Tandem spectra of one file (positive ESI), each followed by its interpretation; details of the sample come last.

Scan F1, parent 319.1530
60.045 / 61
61.048 / 12
67.054 / 11 C5H7+
79.054 / 20 C6H7+
81.070 / 12 C6H9+
93.070 / 9 C7H9+
95.049 / 13 C6H7O+
109.101 / 10 C8H13+
133.101 / 10 C10H13+
135.116 / 12 C10H15+
171.029 / 24 C7H7O5+
177.091 / 17 C11H13O2+
178.098 / 9
179.033 / 49 C9H7O4+
187.111 / 8 C13H15O+
197.044 / 121 C9H9O5+
201.127 / 10 C14H17O+
219.065 / 12 C12H11O4+
229.086 / 10 C14H13O3+ (C4H10O2 lost)
229.158 / 17 C16H21O+ (C2H2O4 lost)
245.080 / 20 C14H13O4+ (C4H10O lost)
246.088 / 115 C14H14O4+•
247.093 / 12
257.153 / 82 C17H21O2+ (CH2O3 lost)
263.090 / 9 C14H15O5+ (C4H8 lost)
264.098 / 23 C14H16O5+•
272.080 / 36
273.083 / 11
282.270 / 11
283.133 / 12 C18H19O3+ (2 H2O lost)
290.090 / 11
295.096 / 9
300.280 / 12
301.142 / 124 C18H21O4+ (H2O lost)
302.146 / 11
319.153 / 999 C18H23O5+ precursor
Best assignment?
Likely formula C18H22O5 ([M+H]+, ion C18H23O5+). Retention time: 339 s.

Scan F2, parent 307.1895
67.054 / 51 C5H7+
69.070 / 45 C5H9+
71.085 / 557 C5H11+
79.054 / 48 C6H7+
81.033 / 97 C5H5O+
81.070 / 126 C6H9+
83.049 / 44 C5H7O+
91.054 / 43 C7H7+
93.070 / 51 C7H9+
95.049 / 95 C6H7O+
99.080 / 665 C6H11O+
105.070 / 46 C8H9+
107.049 / 45 C7H7O+
109.065 / 779 C7H9O+
119.085 / 47 C9H11+
131.085 / 44 C10H11+
137.059 / 999 C8H9O2+
137.095 / 58 C9H13O+
138.063 / 43
139.039 / 72 C7H7O3+
141.091 / 44 C8H13O2+
145.101 / 43 C11H13+
147.080 / 68 C10H11O+
151.111 / 241 C10H15O+
165.127 / 48 C11H17O+
173.096 / 153 C12H13O+
175.075 / 98 C11H11O2+
177.127 / 48 C12H17O+
179.106 / 389 C11H15O2+
191.106 / 259 C12H15O2+
193.122 / 132 C12H17O2+
243.174 / 44 C17H23O+ (CH2O2 + H2O lost)
271.169 / 145 C18H23O2+ (2 H2O lost)
275.200 / 42
289.179 / 306 C18H25O3+ (H2O lost)
307.190 / 225 C18H27O4+ precursor
Identity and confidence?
Ion formula C18H27O4+; adduct and structure open. Retention time: 335 s.

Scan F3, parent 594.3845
58.065 / 129 C3H8N+
70.065 / 102 C4H8N+
86.060 / 76 C4H8NO+
86.096 / 63 C5H12N+
100.112 / 584 C6H14N+
114.055 / 362 C5H8NO2+
143.081 / 144 C6H11N2O2+
157.097 / 210 C7H13N2O2+
166.122 / 87 C10H16NO+
175.107 / 73 C7H15N2O3+
184.133 / 91 C10H18NO2+
186.112 / 96 C9H16NO3+
194.117 / 999 C11H16NO2+
195.121 / 51
199.144 / 112 C10H19N2O2+
211.143 / 171 C11H19N2O2+
212.128 / 283 C11H18NO3+
224.164 / 88 C13H22NO2+
255.170 / 126 C13H23N2O3+
257.149 / 78 C12H21N2O4+
271.164 / 78 C13H23N2O4+
283.165 / 138 C14H23N2O4+
325.211 / 65 C17H29N2O4+
326.207 / 62 C16H28N3O4+
340.222 / 74 C17H30N3O4+
368.253 / 320 C19H34N3O4+
396.248 / 148 C20H34N3O5+
439.290 / 459 C22H39N4O5+
440.293 / 57
453.306 / 382 C23H41N4O5+
467.285 / 219 C23H39N4O6+
481.300 / 362 C24H41N4O6+
482.304 / 50
566.389 / 324 C29H52N5O6+ (CO lost)
567.392 / 63
594.384 / 684 C30H52N5O7+ precursor
Which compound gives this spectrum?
Likely formula C30H51N5O7 ([M+H]+, ion C30H52N5O7+). Retention time: 335 s.
Candidates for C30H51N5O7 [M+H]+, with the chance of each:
  Destruxin B, CCC(C)C1N=C(O)C2CCCN2C(=O)C(CC(C)C)OC(=O)CCN=C(O)C(C)N(C)C(=O)C(C(C)C)N(C)C1=O, p=10%
  Bursaphelocide-B, CCC(C)C1N=C(O)C2CCCN2C(=O)C(C(C)CC)OC(=O)CCN=C(O)C(C)N(C)C(=O)C(C(C)C)N(C)C1=O, p=5%
  not listed, p=85%

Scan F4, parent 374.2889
61.028 / 30
67.054 / 48 C5H7+
69.070 / 49 C5H9+
74.024 / 234 C2H4NO2+
81.070 / 81 C6H9+
83.085 / 51 C6H11+
93.070 / 38
95.049 / 54 C6H7O+
95.085 / 109 C7H11+
97.101 / 39
107.085 / 38
109.101 / 45 C8H13+
121.101 / 73 C9H13+
123.044 / 69 C7H7O2+
135.116 / 62 C10H15+
149.132 / 27
175.075 / 31
176.078 / 26
203.143 / 41 C14H19O+
225.090 / 48
226.094 / 69
233.226 / 31
250.252 / 507 C17H32N+
251.257 / 57
268.263 / 411 C17H34NO+
269.266 / 47
279.174 / 28
296.258 / 333 C18H34NO2+ (C2H6O3 lost)
297.184 / 45
297.261 / 38
314.268 / 999 C18H36NO3+ (C2H4O2 lost)
315.271 / 117
325.179 / 42
329.210 / 76
357.205 / 79
374.288 / 67 C20H40NO5+ precursor
Identity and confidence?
Likely formula C20H39NO5 ([M+H]+, ion C20H40NO5+). Retention time: 335 s.
Candidates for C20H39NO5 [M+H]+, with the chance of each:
  CCCCCCCCCCCCCC(CC(O)C(N)C(=O)O)OC(C)=O (in silico), p=12%
  not listed, p=88%

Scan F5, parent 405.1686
81.070 / 32
95.085 / 26
107.085 / 22
135.044 / 23
147.044 / 228 C9H7O2+
171.080 / 34
179.070 / 38
183.080 / 31
187.075 / 59 C12H11O2+
199.075 / 41 C13H11O2+
199.111 / 110 C14H15O+
209.096 / 49 C15H13O+
212.083 / 42
225.091 / 24
227.106 / 999 C15H15O2+
228.109 / 100
247.129 / 44
387.268 / 27
Annotation?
Likely formula C25H24O5 ([M+H]+, ion C25H25O5+). Retention time: 341 s.

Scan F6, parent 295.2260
55.054 / 150 C4H7+
67.054 / 613 C5H7+
69.070 / 335 C5H9+
71.085 / 194 C5H11+
79.054 / 206 C6H7+
81.070 / 699 C6H9+
83.085 / 356 C6H11+
91.054 / 146 C7H7+
93.070 / 332 C7H9+
95.085 / 531 C7H11+
97.065 / 156 C6H9O+
99.080 / 192 C6H11O+
105.070 / 200 C8H9+
107.085 / 250 C8H11+
109.101 / 209 C8H13+
111.080 / 161 C7H11O+
119.085 / 182 C9H11+
121.101 / 327 C9H13+
123.117 / 143 C9H15+
133.101 / 201 C10H13+
135.116 / 234 C10H15+
137.132 / 122 C10H17+
143.070 / 304 C7H11O3+
147.116 / 200 C11H15+
149.132 / 193 C11H17+
151.111 / 185 C10H15O+
161.132 / 211 C12H17+
163.111 / 129 C11H15O+
175.096 / 146
175.148 / 159 C13H19+
231.210 / 164 C17H27+ (CH2O2 + H2O lost)
241.194 / 139 C18H25+ (3 H2O lost)
259.205 / 273 C18H27O+ (2 H2O lost)
277.215 / 999 C18H29O2+ (H2O lost)
278.219 / 111
295.226 / 150 C18H31O3+ precursor
Identity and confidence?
Ion formula C18H31O3+; adduct and structure open. Retention time: 338 s.

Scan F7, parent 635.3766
67.054 / 51 C5H7+
69.033 / 103 C4H5O+
81.033 / 103 C5H5O+
81.070 / 44 C6H9+
85.028 / 143 C4H5O2+
85.065 / 99 C5H9O+
95.085 / 43 C7H11+
97.028 / 86 C5H5O2+
107.085 / 80 C8H11+
109.028 / 225 C6H5O2+
109.101 / 91 C8H13+
113.059 / 84 C6H9O2+
121.101 / 103 C9H13+
127.039 / 284 C6H7O3+
131.085 / 57 C10H11+
133.101 / 83 C10H13+
143.085 / 47 C11H11+
145.049 / 62 C6H9O4+
145.101 / 77 C11H13+
147.117 / 132 C11H15+
157.101 / 285 C12H13+
159.116 / 109 C12H15+
171.116 / 69 C13H15+
187.060 / 286 C8H11O5+
197.132 / 60 C15H17+
205.070 / 122 C8H13O6+
253.195 / 999 C19H25+
254.198 / 112
255.210 / 54 C19H27+
271.205 / 214 C19H27O+
395.293 / 51 C27H39O2+
475.268 / 161 C27H39O7+
559.325 / 57 C32H47O8+ (C3H8O2 lost)
617.366 / 194 C35H53O9+ (H2O lost)
618.369 / 47
635.377 / 55 C35H55O10+ precursor
Annotation?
Likely formula C35H54O10 ([M+H]+, ion C35H55O10+). Class: Steroids and steroid derivatives. Retention time: 339 s.

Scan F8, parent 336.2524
60.045 / 712 C2H6NO+
67.054 / 173 C5H7+
69.070 / 211 C5H9+
71.085 / 96 C5H11+
79.054 / 275 C6H7+
81.070 / 251 C6H9+
83.085 / 86 C6H11+
91.054 / 128 C7H7+
93.070 / 395 C7H9+
95.085 / 168 C7H11+
100.112 / 127 C6H14N+
105.070 / 251 C8H9+
107.085 / 193 C8H11+
109.101 / 91 C8H13+
119.085 / 145 C9H11+
121.101 / 173 C9H13+
133.101 / 150 C10H13+
135.117 / 96 C10H15+
147.117 / 115 C11H15+
149.132 / 331 C11H17+
157.101 / 96 C12H13+
161.132 / 91 C12H17+
166.159 / 224 C11H20N+
175.111 / 94 C12H15O+
175.148 / 287 C13H19+
225.091 / 125
226.094 / 174
238.971 / 115
241.195 / 85 C18H25+ (C2H9NO3 lost)
259.205 / 132 C18H27O+ (C2H7NO2 lost)
276.231 / 127 C18H30NO+ (C2H4O2 lost)
277.215 / 141 C18H29O2+ (C2H5NO lost)
294.242 / 256 C18H32NO2+ (C2H2O lost)
316.669 / 299
318.242 / 179 C20H32NO2+ (H2O lost)
336.253 / 999 C20H34NO3+ precursor
Which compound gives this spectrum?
Ion formula C20H34NO3+; adduct and structure open. Retention time: 336 s.

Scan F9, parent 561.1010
149.059 / 70 C9H9O2+
177.054 / 53 C10H9O3+
187.075 / 58 C12H11O2+
193.049 / 71 C10H9O4+
203.034 / 77 C11H7O4+
217.049 / 70 C12H9O4+
245.044 / 207 C13H9O5+
271.059 / 88 C15H11O5+
273.039 / 330 C14H9O6+
285.039 / 157 C15H9O6+
289.070 / 76 C15H13O6+
315.050 / 51 C16H11O7+
325.034 / 125 C17H9O7+
438.072 / 59
441.098 / 51
451.081 / 101 C27H15O7+
453.097 / 91 C27H17O7+
466.067 / 72 C27H14O8+•
469.091 / 163 C27H17O8+ (C2H4O4 lost)
471.106 / 112 C27H19O8+ (C2H2O4 lost)
475.100 / 80
479.075 / 94 C28H15O8+ (CH6O4 lost)
481.090 / 432 C28H17O8+ (CH4O4 lost)
482.066 / 99
483.068 / 65
487.100 / 71 C27H19O9+ (C2H2O3 lost)
497.086 / 607 C28H17O9+ (CH2O2 + H2O lost)
498.088 / 97
499.101 / 275 C28H19O9+ (CH2O3 lost)
507.069 / 80 C29H15O9+ (3 H2O lost)
515.097 / 207 C28H19O10+ (CH2O2 lost)
515.223 / 55
525.079 / 270 C29H17O10+ (2 H2O lost)
543.091 / 710 C29H19O11+ (H2O lost)
544.095 / 132
561.101 / 999 C29H21O12+ precursor
Identity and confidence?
Ion formula C29H21O12+; adduct and structure open. Retention time: 339 s.

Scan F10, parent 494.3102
135.080 / 399 C9H11O+
136.084 / 21
173.096 / 124 C12H13O+
209.117 / 999 C12H17O3+
210.120 / 69
309.205 / 41 C18H29O4+
Best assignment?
Ion formula C27H44NO7+; adduct and structure open. Class: Benzene and substituted derivatives. Retention time: 340 s.

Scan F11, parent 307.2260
67.054 / 615 C5H7+
79.054 / 395 C6H7+
81.070 / 999 C6H9+
91.054 / 534 C7H7+
93.070 / 733 C7H9+
95.085 / 574 C7H11+
97.065 / 213 C6H9O+
101.060 / 473 C5H9O2+
105.070 / 597 C8H9+
107.085 / 525 C8H11+
109.065 / 442 C7H9O+
109.101 / 402 C8H13+
119.085 / 670 C9H11+
121.101 / 653 C9H13+
123.117 / 419 C9H15+
129.054 / 380 C6H9O3+
131.085 / 310 C10H11+
133.101 / 736 C10H13+
135.080 / 310 C9H11O+
135.117 / 260 C10H15+
137.059 / 590 C8H9O2+
139.075 / 241 C8H11O2+
145.101 / 281 C11H13+
147.116 / 658 C11H15+
149.096 / 207 C10H13O+
159.116 / 336 C12H15+
161.132 / 429 C12H17+
163.148 / 280 C12H19+
173.132 / 345 C13H17+
215.179 / 377 C16H23+ (C3H8O3 lost)
229.159 / 191 C16H21O+ (C3H10O2 lost)
239.179 / 430 C18H23+ (CH8O3 lost)
257.189 / 435 C18H25O+ (CH6O2 lost)
275.200 / 410 C18H27O2+ (CH4O lost)
289.216 / 764 C19H29O2+ (H2O lost)
307.226 / 262 C19H31O3+ precursor
Identity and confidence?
Ion formula C19H31O3+; adduct and structure open. Retention time: 342 s.

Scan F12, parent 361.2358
67.054 / 223 C5H7+
81.070 / 302 C6H9+
93.070 / 117 C7H9+
95.049 / 609 C6H7O+
95.085 / 263 C7H11+
105.070 / 150 C8H9+
107.085 / 209 C8H11+
109.101 / 999 C8H13+
119.085 / 232 C9H11+
121.101 / 148 C9H13+
123.044 / 565 C7H7O2+
125.059 / 134 C7H9O2+
133.101 / 238 C10H13+
145.101 / 322 C11H13+
147.116 / 284 C11H15+
155.070 / 417 C8H11O3+
157.101 / 131 C12H13+
159.117 / 128 C12H15+
175.111 / 173 C12H15O+
185.096 / 138 C13H13O+
187.075 / 142 C12H11O2+
187.111 / 169 C13H15O+
187.148 / 258 C14H19+
188.155 / 112 C14H20+•
189.163 / 327 C14H21+
203.106 / 154 C13H15O2+
227.142 / 135 C16H19O+
235.132 / 292 C14H19O3+
255.137 / 139
287.164 / 170 C18H23O3+ (C4H10O lost)
293.187 / 170
311.200 / 171 C21H27O2+ (CH6O2 lost)
325.213 / 128
343.188 / 141
343.226 / 467 C22H31O3+ (H2O lost)
361.237 / 175 C22H33O4+ precursor
Annotation?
Ion formula C22H33O4+; adduct and structure open. Class: Prenol lipids. Retention time: 338 s.

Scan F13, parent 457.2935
69.070 / 719 C5H9+
71.049 / 565 C4H7O+
71.085 / 511 C5H11+
81.070 / 905 C6H9+
83.085 / 570 C6H11+
93.070 / 433 C7H9+
95.085 / 659 C7H11+
97.065 / 362 C6H9O+
99.080 / 342 C6H11O+
105.070 / 295 C8H9+
107.085 / 537 C8H11+
109.065 / 301 C7H9O+
109.101 / 337 C8H13+
119.085 / 441 C9H11+
121.101 / 471 C9H13+
123.117 / 537 C9H15+
133.101 / 310 C10H13+
135.044 / 570 C8H7O2+
135.117 / 348 C10H15+
137.132 / 473 C10H17+
149.060 / 445 C9H9O2+
149.096 / 322 C10H13O+
157.101 / 344 C12H13+
161.096 / 580 C11H13O+
161.132 / 289 C12H17+
175.111 / 335 C12H15O+
187.075 / 301 C12H11O2+
189.091 / 286 C12H13O2+
203.106 / 999 C13H15O2+
221.117 / 715 C13H17O3+
245.153 / 306 C16H21O2+
254.198 / 325
273.184 / 960 C18H25O2+
421.274 / 626 C28H37O3+ (2 H2O lost)
439.286 / 688
457.295 / 879 C28H41O5+ precursor
Best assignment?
Ion formula C28H41O5+; adduct and structure open. Retention time: 342 s.

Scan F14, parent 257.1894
67.054 / 179 C5H7+
69.070 / 58 C5H9+
71.049 / 41 C4H7O+
81.070 / 175 C6H9+
85.065 / 35
95.085 / 51 C7H11+
117.070 / 164 C9H9+
119.085 / 35
129.070 / 219 C10H9+
131.085 / 208 C10H11+
133.101 / 73 C10H13+
141.070 / 103 C11H9+
143.085 / 75 C11H11+
145.101 / 126 C11H13+
147.116 / 31
155.085 / 93 C12H11+
157.101 / 164 C12H13+
159.116 / 681 C12H15+ (C6H10O lost)
160.120 / 43
169.101 / 159 C13H13+ (C5H12O lost)
171.116 / 371 C13H15+ (C5H10O lost)
173.132 / 472 C13H17+ (C5H8O lost)
174.135 / 35
183.020 / 77
183.116 / 429 C14H15+ (C4H10O lost)
184.120 / 36
185.132 / 65 C14H17+ (C4H8O lost)
197.132 / 332 C15H17+ (C3H8O lost)
198.136 / 30
201.127 / 32
211.148 / 101 C16H19+ (C2H6O lost)
213.163 / 91 C16H21+ (C2H4O lost)
239.047 / 100
239.179 / 991 C18H23+ (H2O lost)
240.182 / 99
257.189 / 999 C18H25O+ precursor
What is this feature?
Ion formula C18H25O+; adduct and structure open. Retention time: 343 s.

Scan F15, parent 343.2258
67.054 / 182 C5H7+
81.070 / 149 C6H9+
93.070 / 70 C7H9+
95.049 / 275 C6H7O+
95.085 / 87 C7H11+
99.080 / 64 C6H11O+
105.070 / 76 C8H9+
107.085 / 121 C8H11+
109.101 / 999 C8H13+
119.085 / 149 C9H11+
121.101 / 193 C9H13+
123.044 / 246 C7H7O2+
125.059 / 67 C7H9O2+
133.101 / 125 C10H13+
135.117 / 157 C10H15+
145.101 / 222 C11H13+
147.116 / 175 C11H15+
155.070 / 200 C8H11O3+
157.101 / 77 C12H13+
159.116 / 64 C12H15+
161.096 / 75 C11H13O+
163.111 / 287 C11H15O+
175.111 / 80 C12H15O+
187.148 / 132 C14H19+
189.163 / 163 C14H21+
195.138 / 72 C12H19O2+
201.127 / 61 C14H17O+
203.106 / 68 C13H15O2+
235.132 / 109 C14H19O3+
255.137 / 69 C17H19O2+ (C5H12O lost)
261.148 / 92 C16H21O3+ (C6H10 lost)
287.164 / 75 C18H23O3+ (C4H8 lost)
293.188 / 85
311.200 / 98 C21H27O2+ (CH4O lost)
325.214 / 99
343.226 / 354 C22H31O3+ precursor
Identity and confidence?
Ion formula C22H31O3+; adduct and structure open. Retention time: 340 s.

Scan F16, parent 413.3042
81.070 / 25
85.065 / 33
93.070 / 25
95.085 / 23
107.085 / 24
109.101 / 29
113.059 / 26
121.101 / 41 C9H13+
133.101 / 33
143.085 / 26
145.101 / 41 C11H13+
147.116 / 63 C11H15+
157.101 / 55 C12H13+
159.116 / 60 C12H15+
161.132 / 20
171.116 / 60 C13H15+
197.132 / 30
213.163 / 26
253.194 / 999 C19H25+
254.198 / 137
271.205 / 65 C19H27O+
337.252 / 56 C24H33O+ (C3H8O2 lost)
395.293 / 212 C27H39O2+ (H2O lost)
396.296 / 42
413.304 / 150 C27H41O3+ precursor
Annotation?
Ion formula C27H41O3+; adduct and structure open. Class: Steroids and steroid derivatives. Retention time: 337 s.

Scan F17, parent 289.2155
67.054 / 119 C5H7+
69.070 / 72 C5H9+
79.054 / 62 C6H7+
81.070 / 174 C6H9+
91.054 / 170 C7H7+
93.070 / 150 C7H9+
95.085 / 178 C7H11+
105.070 / 155 C8H9+
107.085 / 125 C8H11+
109.101 / 151 C8H13+
119.085 / 200 C9H11+
121.101 / 148 C9H13+
123.116 / 62 C9H15+
131.085 / 110 C10H11+
133.101 / 272 C10H13+
135.080 / 98 C9H11O+
135.116 / 93 C10H15+
145.101 / 115 C11H13+
147.116 / 267 C11H15+
149.096 / 69 C10H13O+
159.116 / 150 C12H15+
161.132 / 166 C12H17+
169.101 / 67
171.116 / 59 C13H15+
173.132 / 183 C13H17+
175.111 / 70 C12H15O+
183.116 / 83
197.132 / 66
201.127 / 61 C14H17O+ (C5H12O lost)
213.163 / 62 C16H21+ (C3H8O2 lost)
215.179 / 336 C16H23+ (C3H6O2 lost)
229.158 / 108 C16H21O+ (C3H8O lost)
229.194 / 74 C17H25+ (C2H4O2 lost)
239.179 / 244 C18H23+ (CH6O2 lost)
257.189 / 294 C18H25O+ (CH4O lost)
289.215 / 999 C19H29O2+ precursor
What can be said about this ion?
Ion formula C19H29O2+; adduct and structure open. Retention time: 342 s.

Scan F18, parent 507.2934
69.070 / 296 C5H9+
81.070 / 255 C6H9+
83.085 / 227 C6H11+
93.070 / 263 C7H9+
95.085 / 377 C7H11+
105.070 / 283 C8H9+
107.085 / 999 C8H11+
109.101 / 280 C8H13+
119.085 / 350 C9H11+
121.101 / 525 C9H13+
123.117 / 311 C9H15+
133.101 / 466 C10H13+
135.080 / 204 C9H11O+
135.116 / 261 C10H15+
145.101 / 353 C11H13+
147.117 / 224 C11H15+
149.096 / 324 C10H13O+
159.116 / 241 C12H15+
161.059 / 198 C10H9O2+
161.096 / 322 C11H13O+
161.132 / 182 C12H17+
163.111 / 819 C11H15O+
173.096 / 220 C12H13O+
175.148 / 317 C13H19+
177.163 / 184 C13H21+
187.075 / 209 C12H11O2+
203.179 / 197 C15H23+
217.121 / 262 C14H17O2+
219.174 / 222 C15H23O+
233.189 / 697 C16H25O+
383.183 / 181
411.252 / 232 C26H35O4+ (C2H8O4 lost)
453.262 / 277 C28H37O5+ (3 H2O lost)
471.273 / 365 C28H39O6+ (2 H2O lost)
489.283 / 603 C28H41O7+ (H2O lost)
507.292 / 230 C28H43O8+ precursor
Which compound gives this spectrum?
Ion formula C28H43O8+; adduct and structure open. Retention time: 340 s.

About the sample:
Organism or sample type: Alternaria
Instrument: Q Exactive
Material: fungal culture extract
Method: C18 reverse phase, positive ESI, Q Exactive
Extract: ethyl acetate
Time: 3 weeks
Dataset: Chemical and Genetic Fungal Diversity
